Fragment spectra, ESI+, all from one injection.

{"Id": "F1", "Pepmass": 504.3083, "Z": "1+", "peak_mz": [67.0546, 69.0702, 81.0700, 93.0698, 95.0856, 107.0853, 119.0854, 129.0877, 363.2897, 364.2936], "intensity": [22, 8, 23, 7, 22, 8, 5, 4, 100, 8], "annotation": ["C5H7+", "C5H9+", "C6H9+", "C7H9+", "C7H11+", "C8H11+", "C9H11+", "", "C23H39O3+", ""]}
Assignment: Lipid: LPE 20:3 (C25H46NO7P, [M+H]+). RT = 368 s

{"Id": "F2", "Pepmass": 289.2159, "Z": "1+", "peak_mz": [55.0548, 67.0546, 69.0701, 73.9620, 81.0702, 83.0858, 91.0543, 93.0698, 95.0857, 105.0701, 107.0858, 119.0854, 131.0855, 133.1012, 135.1167, 145.1017, 147.1169, 159.1176, 171.1170, 173.1329, 177.1278, 257.1904, 261.2221, 289.2154], "intensity": [8, 7, 5, 4, 18, 5, 8, 8, 20, 24, 11, 34, 11, 23, 5, 20, 28, 11, 8, 8, 18, 21, 7, 100], "annotation": ["C4H7+", "C5H7+", "C5H9+", "", "C6H9+", "C6H11+", "C7H7+", "C7H9+", "C7H11+", "C8H9+", "C8H11+", "C9H11+", "C10H11+", "C10H13+", "C10H15+", "C11H13+", "C11H15+", "C12H15+", "C13H15+", "C13H17+", "C12H17O+", "C18H25O+", "C18H29O+", "C19H29O2+ precursor"]}
Assignment: The ion is C19H29O2+. Estimated probability 1.00. RT = 368 s

{"Id": "F3", "Pepmass": 251.2005, "Z": "1+", "peak_mz": [55.0183, 55.0547, 57.0703, 67.0546, 69.0703, 71.0858, 79.0545, 81.0701, 83.0857, 85.0649, 85.1013, 93.0699, 95.0856, 97.1014, 99.0807, 107.0857, 109.1012, 113.0962, 121.1010, 123.1169, 125.0962, 131.0858, 135.1164, 155.1069, 191.1796, 229.0750, 233.1906, 251.2004], "intensity": [27, 23, 24, 59, 27, 9, 27, 77, 10, 9, 18, 42, 81, 21, 9, 34, 52, 23, 33, 29, 50, 8, 12, 24, 25, 28, 27, 100], "annotation": ["C3H3O+", "C4H7+", "C4H9+", "C5H7+", "C5H9+", "C5H11+", "C6H7+", "C6H9+", "C6H11+", "C5H9O+", "C6H13+", "C7H9+", "C7H11+", "C7H13+", "C6H11O+", "C8H11+", "C8H13+", "C7H13O+", "C9H13+", "C9H15+", "C8H13O+", "C10H11+", "C10H15+", "C9H15O2+", "C14H23+", "", "C16H25O+", "C16H27O2+ precursor"]}
Assignment: The ion is C16H27O2+. Estimated probability 1.00. RT = 369 s

{"Id": "F4", "Pepmass": 304.2994, "Z": "1+", "peak_mz": [58.0656, 91.0543, 212.2374, 304.2995], "intensity": [24, 73, 33, 100], "annotation": ["C3H8N+", "C7H7+", "C14H30N+", "C21H38N+ precursor"]}
Assignment: [M]+ of C21H38N: Benzododecinium, CCCCCCCCCCCC[N+](C)(C)Cc1ccccc1, or an isomer much like it. Estimated probability 0.97. RT = 369 s.
Chance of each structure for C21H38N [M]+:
  97% Benzododecinium, CCCCCCCCCCCC[N+](C)(C)Cc1ccccc1
  3% none of these

{"Id": "F5", "Pepmass": 261.2212, "Z": "1+", "peak_mz": [57.0704, 67.0547, 69.0702, 79.0546, 81.0701, 91.0543, 93.0700, 95.0856, 99.0807, 105.0700, 107.0857, 109.1011, 119.0855, 121.1012, 131.0856, 133.1012, 135.1168, 145.1011, 147.1164, 149.1326, 159.1172, 161.1323, 163.1486, 173.1325, 187.1474, 237.9086, 243.2107, 261.2209], "intensity": [7, 30, 8, 31, 23, 15, 53, 25, 5, 8, 36, 7, 6, 31, 9, 15, 32, 17, 14, 19, 16, 9, 20, 21, 7, 7, 44, 100], "annotation": ["C4H9+", "C5H7+", "C5H9+", "C6H7+", "C6H9+", "C7H7+", "C7H9+", "C7H11+", "C6H11O+", "C8H9+", "C8H11+", "C8H13+", "C9H11+", "C9H13+", "C10H11+", "C10H13+", "C10H15+", "C11H13+", "C11H15+", "C11H17+", "C12H15+", "C12H17+", "C12H19+", "C13H17+", "C14H19+", "", "C18H27+", "C18H29O+ precursor"]}
Assignment: The ion is C18H29O+. Estimated probability 1.00. RT = 369 s

{"Id": "F6", "Pepmass": 313.2733, "Z": "1+", "peak_mz": [57.0340, 57.0704, 67.0545, 69.0702, 71.0858, 81.0699, 83.0857, 85.1013, 95.0855, 97.1011, 109.1011, 123.1168, 173.0819, 213.9410, 215.9564, 271.9835, 313.2731], "intensity": [9, 39, 4, 7, 31, 11, 10, 18, 19, 6, 9, 3, 2, 5, 9, 6, 100], "annotation": ["C3H5O+", "C4H9+", "C5H7+", "C5H9+", "C5H11+", "C6H9+", "C6H11+", "C6H13+", "C7H11+", "C7H13+", "C8H13+", "C9H15+", "", "", "", "", "C19H37O3+ precursor"]}
Assignment: The ion is C19H37O3+. Estimated probability 1.00. RT = 370 s

{"Id": "F7", "Pepmass": 476.2750, "Z": "1+", "peak_mz": [120.9661, 195.0034, 248.7902, 280.7727, 313.2734, 391.3896, 415.2225, 433.2326, 476.2770], "intensity": [13, 7, 6, 6, 32, 7, 24, 100, 21], "annotation": ["", "C3H9NaO6P+", "", "", "C19H37O3+", "", "C19H37NaO6P+", "C19H39NaO7P+", "C21H44NNaO7P+ precursor"]}
Assignment: [M+Na]+ of LPE 16:0, C21H44NO7P; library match, given at the level the spectrum supports. The spectrum gives chain length, not branching or attachment site. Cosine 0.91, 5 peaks. RT = 371 s

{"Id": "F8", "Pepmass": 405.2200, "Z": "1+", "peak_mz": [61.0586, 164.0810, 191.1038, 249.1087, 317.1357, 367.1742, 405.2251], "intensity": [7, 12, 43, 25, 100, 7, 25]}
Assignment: No confident match or formula. RT = 372 s

{"Id": "F9", "Pepmass": 518.3214, "Z": "1+", "peak_mz": [86.0965, 104.1070, 146.9818, 313.2733, 459.2481, 518.3213], "intensity": [16, 100, 16, 8, 34, 7], "annotation": ["C5H12N+", "C5H14NO+", "C2H5NaO4P+", "C19H37O3+", "C21H41NaO7P+", "C24H50NNaO7P+ precursor"]}
Assignment: [M+Na]+ of LPC 16:0, C24H50NO7P; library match, given at the level the spectrum supports. RT = 373 s

{"Id": "F10", "Pepmass": 530.2878, "Z": "1+", "peak_mz": [57.0339, 57.0702, 67.0546, 79.0545, 81.0701, 85.1048, 91.0541, 93.0698, 103.0390, 105.0699, 109.1011, 117.0702, 119.0857, 121.1011, 124.9677, 133.1011, 157.0497, 161.9146, 203.1800, 228.8883, 388.2948, 389.2676], "intensity": [36, 7, 8, 11, 12, 6, 26, 14, 100, 11, 7, 7, 24, 8, 6, 10, 7, 6, 7, 6, 8, 11], "annotation": ["C3H5O+", "C4H9+", "C5H7+", "C6H7+", "C6H9+", "", "C7H7+", "C7H9+", "C4H7O3+", "C8H9+", "C8H13+", "C9H9+", "C9H11+", "C9H13+", "", "C10H13+", "C7H9O4+", "", "C15H23+", "", "", "C24H37O4+"]}
Assignment: The ion is C26H45NO8P+. Estimated probability 0.92. RT = 373 s

{"Id": "F11", "Pepmass": 344.2798, "Z": "1+", "peak_mz": [55.0549, 67.0549, 71.0860, 81.0704, 83.0861, 97.0961, 97.1012, 99.0809, 107.0860, 125.0960, 135.0812, 145.1011, 151.1120, 153.0915, 157.1231, 203.1274, 259.2072, 277.2155, 309.2442, 328.3546], "intensity": [10, 7, 13, 8, 25, 7, 48, 24, 30, 78, 11, 9, 24, 9, 10, 100, 11, 57, 11, 7], "annotation": ["C4H7+", "C5H7+", "C5H11+", "C6H9+", "C6H11+", "", "C7H13+", "C6H11O+", "C8H11+", "C8H13O+", "C9H11O+", "C11H13+", "C10H15O+", "C9H13O2+", "C9H17O2+", "C10H19O4+", "", "C18H29O2+", "", ""]}
Assignment: The ion is C19H38NO4+. Estimated probability 0.97. RT = 375 s

{"Id": "F12", "Pepmass": 291.2317, "Z": "1+", "peak_mz": [67.0546, 69.0704, 79.0544, 81.0701, 83.0858, 93.0699, 95.0856, 105.0701, 107.0855, 109.1016, 119.0855, 121.1012, 123.1173, 133.1012, 135.1168, 147.1167, 149.1326, 161.1330, 163.1486, 165.0917, 171.1176, 175.1490, 185.1331, 189.1279, 217.1952, 241.1953, 259.2051, 291.2327], "intensity": [24, 14, 32, 43, 10, 57, 27, 15, 44, 17, 20, 51, 7, 21, 74, 30, 38, 21, 16, 11, 12, 14, 13, 11, 33, 17, 31, 100], "annotation": ["C5H7+", "C5H9+", "C6H7+", "C6H9+", "C6H11+", "C7H9+", "C7H11+", "C8H9+", "C8H11+", "C8H13+", "C9H11+", "C9H13+", "C9H15+", "C10H13+", "C10H15+", "C11H15+", "C11H17+", "C12H17+", "C12H19+", "C10H13O2+", "", "C13H19+", "", "C13H17O+", "C16H25+", "C18H25+", "C18H27O+", "C19H31O2+ precursor"]}
Assignment: The ion is C19H31O2+. Likely class: Fatty Acyls. Estimated probability 1.00. RT = 375 s

{"Id": "F13", "Pepmass": 243.1590, "Z": "1+", "peak_mz": [55.0547, 57.0341, 57.0704, 67.0546, 71.0493, 79.0546, 81.0701, 83.0857, 85.0650, 91.0543, 95.0856, 105.0702, 107.0856, 109.1012, 123.1168, 133.1011, 151.1121, 169.1222, 187.1332, 243.1586], "intensity": [10, 21, 11, 51, 11, 7, 100, 5, 20, 20, 7, 9, 6, 11, 21, 23, 10, 5, 12, 48], "annotation": ["C4H7+", "C3H5O+", "C4H9+", "C5H7+", "C4H7O+", "C6H7+", "C6H9+", "C6H11+", "C5H9O+", "C7H7+", "C7H11+", "C8H9+", "C8H11+", "C8H13+", "C9H15+", "C10H13+", "C10H15O+", "C10H17O2+", "C10H19O3+", "C13H23O4+ precursor"]}
Assignment: The ion is C13H23O4+. Estimated probability 1.00. RT = 375 s.
Chance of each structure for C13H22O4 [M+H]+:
  8% O=C(CCCCCCCC1CO1)OCC1CO1 (in silico)
  92% none of these

{"Id": "F14", "Pepmass": 339.2895, "Z": "1+", "peak_mz": [55.0548, 57.0340, 57.0702, 67.0546, 69.0701, 71.0858, 79.0544, 81.0702, 83.0857, 93.0699, 95.0856, 97.1014, 107.0856, 109.1013, 121.1013, 135.1167, 223.9521, 339.2888], "intensity": [15, 25, 11, 14, 50, 9, 9, 30, 46, 15, 36, 11, 8, 14, 10, 22, 7, 100], "annotation": ["C4H7+", "C3H5O+", "C4H9+", "C5H7+", "C5H9+", "C5H11+", "C6H7+", "C6H9+", "C6H11+", "C7H9+", "C7H11+", "C7H13+", "C8H11+", "C8H13+", "C9H13+", "C10H15+", "", "C21H39O3+ precursor"]}
Assignment: C21H39O3+; most likely C21H40O4 as [M+H-H2O]+. No structure assigned. Estimated probability 0.97. RT = 376 s

{"Id": "F15", "Pepmass": 219.2107, "Z": "1+", "peak_mz": [55.0548, 57.0703, 67.0546, 69.0702, 79.0544, 81.0701, 83.0856, 93.0699, 95.0856, 97.1012, 107.0855, 109.1012, 121.1012, 123.1166, 131.0857, 135.1167, 137.1325, 145.1008, 149.1326, 154.9741, 159.1167, 163.1481, 177.1639, 191.1795, 196.9197, 201.1642, 219.2107], "intensity": [5, 5, 18, 12, 18, 25, 9, 35, 25, 3, 39, 22, 57, 16, 2, 54, 4, 3, 37, 4, 3, 24, 10, 3, 3, 4, 100], "annotation": ["C4H7+", "C4H9+", "C5H7+", "C5H9+", "C6H7+", "C6H9+", "C6H11+", "C7H9+", "C7H11+", "C7H13+", "C8H11+", "C8H13+", "C9H13+", "C9H15+", "", "C10H15+", "C10H17+", "", "C11H17+", "", "", "C12H19+", "C13H21+", "C14H23+", "", "", "C16H27+ precursor"]}
Assignment: The ion is C16H27+. Estimated probability 1.00. RT = 377 s

{"Id": "F16", "Pepmass": 438.2976, "Z": "1+", "peak_mz": [84.0809, 155.0105, 266.2840, 267.2875, 284.2944, 364.2617, 420.2871, 438.2976], "intensity": [11, 5, 100, 10, 47, 5, 17, 19], "annotation": ["C5H10N+", "C3H8O5P+", "C18H36N+", "", "C18H38NO+", "C18H39NO4P+", "C21H43NO5P+", "C21H45NO6P+ precursor"]}
Assignment: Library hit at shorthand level: LPE O-16:1 | C21H44NO6P | [M+H]+. Double-bond position and branching are not determined. RT = 381 s

{"Id": "F17", "Pepmass": 243.2105, "Z": "1+", "peak_mz": [57.0703, 67.0546, 71.0858, 81.0702, 85.1016, 91.0542, 93.0698, 95.0856, 105.0697, 109.1012, 117.0700, 119.0855, 121.1016, 123.1164, 131.0855, 133.1007, 135.1171, 145.1011, 147.1169, 159.1168, 161.1328, 173.1329, 187.1486, 210.8833, 215.1794, 220.9079, 233.9001, 243.2107], "intensity": [12, 6, 5, 12, 4, 5, 3, 10, 6, 4, 9, 10, 4, 4, 20, 8, 5, 17, 3, 23, 11, 19, 15, 3, 4, 3, 3, 100], "annotation": ["C4H9+", "C5H7+", "C5H11+", "C6H9+", "C6H13+", "C7H7+", "C7H9+", "C7H11+", "C8H9+", "C8H13+", "C9H9+", "C9H11+", "C9H13+", "C9H15+", "C10H11+", "C10H13+", "C10H15+", "C11H13+", "C11H15+", "C12H15+", "C12H17+", "C13H17+", "C14H19+", "", "C16H23+", "", "", "C18H27+ precursor"]}
Assignment: The ion is C18H27+. Estimated probability 1.00. RT = 381 s.
Chance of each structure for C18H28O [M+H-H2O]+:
  4% CCC=CCC=CCC=CC=CC(O)CC=CCC (in silico)
  3% CCC=CCC=CC=CC(O)CC=CCC=CCC (in silico)
  3% CCC=CCC=CCC=CCC=CC=CC(O)CC (in silico)
  90% none of these

{"Id": "F18", "Pepmass": 530.3237, "Z": "1+", "peak_mz": [55.0547, 57.0340, 67.0546, 69.0702, 79.0543, 81.0701, 83.0857, 91.0543, 93.0699, 95.0856, 105.0698, 107.0854, 109.1014, 119.0857, 121.1010, 133.1012, 135.1170, 389.3050, 390.3077], "intensity": [5, 6, 18, 9, 15, 20, 4, 11, 18, 18, 8, 12, 5, 10, 8, 7, 7, 100, 13], "annotation": ["C4H7+", "C3H5O+", "C5H7+", "C5H9+", "C6H7+", "C6H9+", "C6H11+", "C7H7+", "C7H9+", "C7H11+", "C8H9+", "C8H11+", "C8H13+", "C9H11+", "C9H13+", "C10H13+", "C10H15+", "C25H41O3+", ""]}
Assignment: Level 3: LPE 22:4 | C27H48NO7P | [M+H]+. RT = 382 s

{"Id": "F19", "Pepmass": 223.1693, "Z": "1+", "peak_mz": [67.0546, 79.0545, 81.0701, 93.0698, 95.0854, 107.0855, 109.1012, 121.1010, 131.0852, 139.0730, 145.1022, 149.0960, 155.9749, 158.9706, 159.9693, 163.1488, 177.9561, 187.1485, 200.9722, 205.1581, 216.8257, 223.1697], "intensity": [24, 7, 79, 9, 100, 22, 37, 7, 7, 7, 6, 6, 30, 11, 7, 9, 13, 21, 13, 6, 6, 31], "annotation": ["C5H7+", "C6H7+", "C6H9+", "C7H9+", "C7H11+", "C8H11+", "C8H13+", "C9H13+", "", "", "C11H13+", "C10H13O+", "", "", "", "C12H19+", "", "C14H19+", "", "C14H21O+", "", "C14H23O2+ precursor"]}
Assignment: The ion is C14H23O2+. Estimated probability 1.00. RT = 382 s

{"Id": "F20", "Pepmass": 482.3600, "Z": "1+", "peak_mz": [86.0965, 104.1069, 124.9996, 184.0732, 482.3625], "intensity": [14, 100, 10, 14, 10], "annotation": ["C5H12N+", "C5H14NO+", "C2H6O4P+", "C5H15NO4P+", "C24H53NO6P+ precursor"]}
Assignment: C24H52NO6P, seen as [M+H]+: LPC O-16:0. Branching and the place of the chain on the backbone are not determined. RT = 383 s

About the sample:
Species: Mus musculus
Acquired on: Q Exactive
Sample metadata: sex: female; extract: methanol-water (1:1); method: C18 reverse phase, positive ESI, Q Exactive; material: adrenal gland
Project: ABX 3D Mouse Plates 17-21
